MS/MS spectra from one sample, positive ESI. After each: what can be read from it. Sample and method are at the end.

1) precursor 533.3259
93.0700 8
95.0857 10 C7H11+
105.0698 8 C8H9+
107.0855 10 C8H11+
126.0223 13 C2H8NO3S+
173.1649 34
208.0640 9 C7H14NO4S+
209.1320 11
227.1433 10 C16H19O+
319.2416 18
337.2530 41
462.2676 100 C26H40NO4S+ (loss of H9NO3)
480.2787 26 C26H42NO5S+ (loss of 2 H2O + NH3)
498.2889 9 C26H44NO6S+ (loss of H2O + NH3)
Level 3: C26H45NO7S | [M+NH4]+ | Taurocholic acid or isomer | CC(CCC(=O)NCCS(=O)(=O)O)C1CCC2C3C(O)CC4CC(O)CCC4(C)C3CC(O)C12C. Retention 7.1 min.

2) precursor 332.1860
85.0650 100 C5H9O+
95.0860 6 C7H11+
121.1010 6 C9H13+
177.0911 7 C11H13O2+ (loss of C8H13NO2)
237.1114 11 C13H17O4+ (loss of C6H9N)
248.1299 28
265.1030 7
265.1464 6
269.1385 18
283.1177 6
314.1425 6
314.1759 22 C19H24NO3+ (loss of H2O)
315.1590 6 C19H23O4+ (loss of NH3)
332.1862 68 C19H26NO4+ precursor
Ion formula C19H26NO4+; adduct and structure open. Retention 6.8 min.

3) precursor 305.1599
109.0649 6 C7H9O+ (loss of C7H16O6)
109.1012 5 C8H13+ (loss of C6H12O7)
129.0183 100 C5H5O4+ (loss of C9H20O3)
145.1012 6 C11H13+ (loss of C3H12O7)
157.0135 7 C6H5O5+ (loss of C8H20O2)
159.1167 6 C12H15+ (loss of C2H10O7)
171.1166 5 C13H15+ (loss of CH10O7)
185.0812 39 C9H13O4+ (loss of C5H12O3)
187.1115 6 C13H15O+ (loss of CH10O6)
245.1535 8
247.1333 17
259.1702 9
269.1535 6
287.1646 18
Likely formula C14H24O7 ([M+H]+, ion C14H25O7+). Retention 8.5 min.

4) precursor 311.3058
109.1013 4 C8H13+
111.1171 4
130.1593 22 C8H20N+ (loss of C11H19NO)
140.1436 36 C9H18N+ (loss of C10H21NO)
142.1591 5 C9H20N+ (loss of C10H19NO)
170.1537 4
172.1698 30 C10H22NO+ (loss of C9H17N)
184.1699 33 C11H22NO+ (loss of C8H17N)
201.1964 98 C11H25N2O+ (loss of C8H14)
209.1157 3
233.1543 3
261.1488 3
279.1610 3
311.3061 100 C19H39N2O+ precursor
Likely formula C19H38N2O ([M+H]+, ion C19H39N2O+). Retention 8.9 min.

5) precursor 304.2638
86.0966 13 C5H12N+
203.1430 2
219.1747 100 C15H23O+ (loss of C5H11N)
241.1230 2
286.2018 4
287.1284 3
304.2635 12 C20H34NO+ precursor
Likely formula C20H33NO ([M+H]+, ion C20H34NO+). Retention 7.6 min.
Possible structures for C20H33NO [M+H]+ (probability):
  2,6-ditert-butyl-4-(piperidin-1-ylmethyl)phenol, CC(C)(C)c1cc(CN2CCCCC2)cc(C(C)(C)C)c1O, p=39%
  2,6-ditert-butyl-4-[(cyclopentylamino)methyl]phenol, CC(C)(C)c1cc(CNC2CCCC2)cc(C(C)(C)C)c1O, p=4%
  other, p=57%

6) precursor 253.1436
97.0649 23 C6H9O+ (loss of C8H12O3)
119.0858 11 C9H11+ (loss of C5H10O4)
123.0805 14 C8H11O+ (loss of C6H10O3)
151.0756 18 C9H11O2+ (loss of C5H10O2)
151.1118 12 C10H15O+ (loss of C4H6O3)
161.0962 10 C11H13O+ (loss of C3H8O3)
175.1119 17 C12H15O+ (loss of C2H6O3)
189.1276 21 C13H17O+ (loss of CH2O2 + H2O)
193.0862 15
193.1225 33 C12H17O2+ (loss of C2H4O2)
207.1381 85 C13H19O2+ (loss of CH2O2)
217.1226 43 C14H17O2+ (loss of 2 H2O)
235.1331 100 C14H19O3+ (loss of H2O)
253.1433 76 C14H21O4+ precursor
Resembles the [M+H-H2O]+ spectrum of artemisinin (CC1CCC2C(C)C(=O)OC3OC4(C)CCC1C32OO4, m/z 265.1434); the precursor differs by -C. Ion formula C14H21O4+. The link is tentative. Retention 5.9 min.

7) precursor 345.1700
219.1017 49 C13H15O3+ (loss of C7H10O2)
233.1172 22 C14H17O3+ (loss of C6H8O2)
243.1385 19 C16H19O2+ (loss of C4H6O3)
257.1541 22 C17H21O2+ (loss of C3H4O3)
259.1332 56 C16H19O3+ (loss of C4H6O2)
261.1125 51 C15H17O4+ (loss of C5H8O)
267.1379 18 C18H19O2+ (loss of C2H6O3)
284.9789 19
285.1488 50 C18H21O3+ (loss of C2H4O2)
287.1281 100 C17H19O4+ (loss of C3H6O)
299.1648 20 C19H23O3+ (loss of CH2O2)
303.1592 36 C18H23O4+ (loss of C2H2O)
327.1596 32 C20H23O4+ (loss of H2O)
345.1717 83 C20H25O5+ precursor
Ion formula C20H25O5+; adduct and structure open. Retention 6.9 min.

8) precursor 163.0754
91.0544 2
95.0493 3
105.0337 100 C7H5O+ (loss of C3H6O)
105.0698 4
107.0856 2
145.1012 4
163.0755 33 C10H11O2+ precursor
Ion formula C10H11O2+; adduct and structure open. Retention 7.5 min.

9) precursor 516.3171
93.0699 16 C7H9+
95.0856 16 C7H11+
107.0853 20 C8H11+
119.0858 15 C9H11+
123.0805 15 C8H11O+
131.0857 17 C10H11+
135.0803 20 C9H11O+
385.2375 34 C24H33O4+ (loss of C2H13NO5)
389.2303 16
395.2230 34
413.2331 100 C25H33O5+ (loss of CH13NO4)
431.2435 99 C25H35O6+ (loss of CH11NO3)
449.2531 49 C25H37O7+ (loss of CH9NO2)
463.2752 18
Likely formula C26H42O9 ([M+NH4]+, ion C26H46NO9+). Retention 8.5 min.

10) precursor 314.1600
147.1170 17 C11H15+ (loss of C4H9NO6)
151.0755 11 C9H11O2+ (loss of C6H13NO4)
187.1119 16 C13H15O+ (loss of C2H9NO5)
191.1069 14 C12H15O2+ (loss of C3H9NO4)
205.1226 18 C13H17O2+ (loss of C2H7NO4)
215.1072 23 C14H15O2+ (loss of CH9NO4)
219.1020 16 C13H15O3+ (loss of C2H9NO3)
233.1176 35 C14H17O3+ (loss of CH7NO3)
237.0760 23
251.1282 39 C14H19O4+ (loss of CH5NO2)
261.1126 69 C15H17O4+ (loss of 2 H2O + NH3)
279.1233 88 C15H19O5+ (loss of H2O + NH3)
279.1585 12
297.1335 100 C15H21O6+ (loss of NH3)
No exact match. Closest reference: Ambrosic acid, C=C(C(=O)O)C1CC2(C)C(=O)CCC23OC1CC3C ([M+NH4]+ 282.1700), shifted by +31.9898 (+O2). Ion C15H24NO6+, neutral C15H20O6. The link is tentative. Retention 5.1 min.

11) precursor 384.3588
107.0858 21 C8H11+
115.0867 41 C5H11N2O+
121.1015 23 C9H13+
213.1962 85 C12H25N2O+ (loss of C10H21NO)
227.2120 29 C13H27N2O+ (loss of C9H19NO)
243.1381 20
271.1700 20
303.1587 25
303.1948 20
325.3215 100 C20H41N2O+ (loss of C2H5NO)
331.1906 25
335.1835 21
349.2008 46
384.3600 59 C22H46N3O2+ precursor
Likely formula C22H45N3O2 ([M+H]+, ion C22H46N3O2+). Retention 8.7 min.

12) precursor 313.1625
95.0856 30 C7H11+
107.0856 35 C8H11+
109.0651 35 C7H9O+
119.0853 31 C9H11+ (loss of C5H15NaO6)
121.1015 43 C9H13+ (loss of C5H13NaO6)
123.0804 32 C8H11O+ (loss of C6H15NaO5)
133.1014 38 C10H13+ (loss of C4H13NaO6)
171.1178 33 C13H15+ (loss of CH11NaO6)
175.1114 30 C12H15O+ (loss of C2H11NaO5)
217.1228 32 C14H17O2+ (loss of H9NaO4)
235.1325 35 C14H19O3+ (loss of H7NaO3)
295.2028 43
296.1573 42
313.1641 100 C14H26NaO6+ precursor
Likely formula C14H26O6 ([M+Na]+, ion C14H26NaO6+). This ion alone may not settle the call. Retention 7.5 min.

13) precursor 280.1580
81.0702 7 C6H9+ (loss of C6H17NO4S)
85.1014 5 C6H13+ (loss of C6H13NO4S)
95.0857 9 C7H11+ (loss of C5H15NO4S)
108.0115 4 C2H6NO2S+ (loss of C10H20O2)
126.0221 100 C2H8NO3S+ (loss of C10H18O)
137.0963 6
140.0530 6
155.1432 5 C10H19O+ (loss of C2H7NO3S)
245.1542 4
262.1264 16
263.1289 5
263.1649 13
Level 3: C12H25NO4S | [M+H]+ | Tau-C10:0 or isomer | CCCCCCCCCC(=O)NCCS(=O)(=O)O. Retention 7.6 min.

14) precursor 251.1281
121.0285 11
145.1013 10 C11H13+ (loss of C3H6O4)
147.1170 12 C11H15+ (loss of C3H4O4)
149.0600 100 C9H9O2+ (loss of C5H10O2)
173.0963 9 C12H13O+ (loss of C2H6O3)
177.0913 8 C11H13O2+ (loss of C3H6O2)
191.1070 17 C12H15O2+ (loss of C2H4O2)
191.1430 6
205.1226 98 C13H17O2+ (loss of CH2O2)
205.1571 10
219.1016 9
233.1175 85 C14H17O3+ (loss of H2O)
233.1530 16
251.1245 15
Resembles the [M+H]+ spectrum of Terrecyclic Acid (C=C1C(=O)CC2C3CCC(C(=O)O)C12CC3(C)C, m/z 249.1485); the precursor differs by +O -CH2. That gives C14H18O4 ([M+H]+). The link is tentative. Retention 8.0 min.

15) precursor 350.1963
154.0865 13 C8H12NO2+ (loss of C11H16O3)
173.1328 12 C13H17+ (loss of C6H11NO5)
241.1588 16 C17H21O+ (loss of C2H7NO4)
269.1537 26 C18H21O2+ (loss of CH7NO3)
273.1486 12 C17H21O3+ (loss of C2H7NO2)
287.1285 15 C17H19O4+ (loss of C2H9NO)
287.1644 29 C18H23O3+ (loss of CH5NO2)
297.1485 19 C19H21O3+ (loss of 2 H2O + NH3)
315.1230 19
315.1591 60 C19H23O4+ (loss of H2O + NH3)
332.1894 15
333.1331 28
333.1699 100 C19H25O5+ (loss of NH3)
350.1981 33 C19H28NO5+ precursor
Ion formula C19H28NO5+; adduct and structure open. Retention 6.9 min.

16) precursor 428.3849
81.0701 5 C6H9+
107.0856 5 C8H11+
135.0806 4
163.1123 6 C11H15O+
170.1542 24 C10H20NO+
181.1225 19 C11H17O2+
198.1855 47 C12H24NO+
214.1804 100 C12H24NO2+
242.2117 19 C14H28NO2+ (loss of C10H22N2O)
251.1270 4
361.2029 4
367.3325 26 C22H43N2O2+ (loss of C2H7NO)
410.3763 4
428.3853 27 C24H50N3O3+ precursor
Likely formula C24H49N3O3 ([M+H]+, ion C24H50N3O3+). Retention 9.1 min.

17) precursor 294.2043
119.0857 5 C9H11+ (loss of C6H18NNaO3)
161.0960 5 C11H13O+ (loss of C4H16NNaO2)
171.1381 94 C10H19O2+ (loss of C5H10NNaO)
189.1277 6 C13H17O+ (loss of C2H12NNaO2)
191.1063 4
203.1065 7
207.1374 5 C13H19O2+ (loss of C2H10NNaO)
221.1174 12
231.1384 6
259.1338 4
259.1698 6
277.1428 11
277.1784 5 C15H26NaO3+ (loss of NH3)
294.2037 100 C15H29NNaO3+ precursor
Likely formula C15H29NO3 ([M+Na]+, ion C15H29NNaO3+). This ion alone may not settle the call. Retention 8.6 min.

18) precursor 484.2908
86.0966 11
101.0599 100 C5H9O2+
107.0857 7 C8H11+
135.0805 10 C9H11O+
184.0735 78 C9H12O4+•
367.2285 9
371.2232 7 C23H31O4+ (loss of C2H11NO4)
385.2385 18 C24H33O4+ (loss of CH9NO4)
389.2350 7
395.2222 26 C25H31O4+ (loss of H11NO4)
413.2329 62 C25H33O5+ (loss of H9NO3)
431.2440 66 C25H35O6+ (loss of 2 H2O + NH3)
449.2550 52 C25H37O7+ (loss of H2O + NH3)
467.2662 18
The ion is best explained as C25H42NO8+. Retention 8.7 min.

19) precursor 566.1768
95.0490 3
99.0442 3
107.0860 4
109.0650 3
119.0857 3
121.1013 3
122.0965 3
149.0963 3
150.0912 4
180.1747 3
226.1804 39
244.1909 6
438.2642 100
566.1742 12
No confident match or formula. Retention 7.2 min.

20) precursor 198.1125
96.0809 2
110.0603 5 C6H8NO+ (loss of C4H8O2)
124.0759 100 C7H10NO+ (loss of C3H6O2)
136.1206 2
138.0914 22 C8H12NO+ (loss of C2H4O2)
152.1072 33 C9H14NO+ (loss of CH2O2)
166.0865 14 C9H12NO2+ (loss of CH4O)
170.1178 2
180.1101 5
180.1381 5
181.0857 2
198.1128 47 C10H16NO3+ precursor
Likely formula C10H15NO3 ([M+H]+, ion C10H16NO3+). Retention 5.0 min.

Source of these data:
Source given for the study: Ocean Environmental Samples
Instrument: Q Exactive
Run details: method: Q Exactive LC-MS
Data set: 220420 PlumesBlooms EnvMetabOrbi
Keywords: Ocean
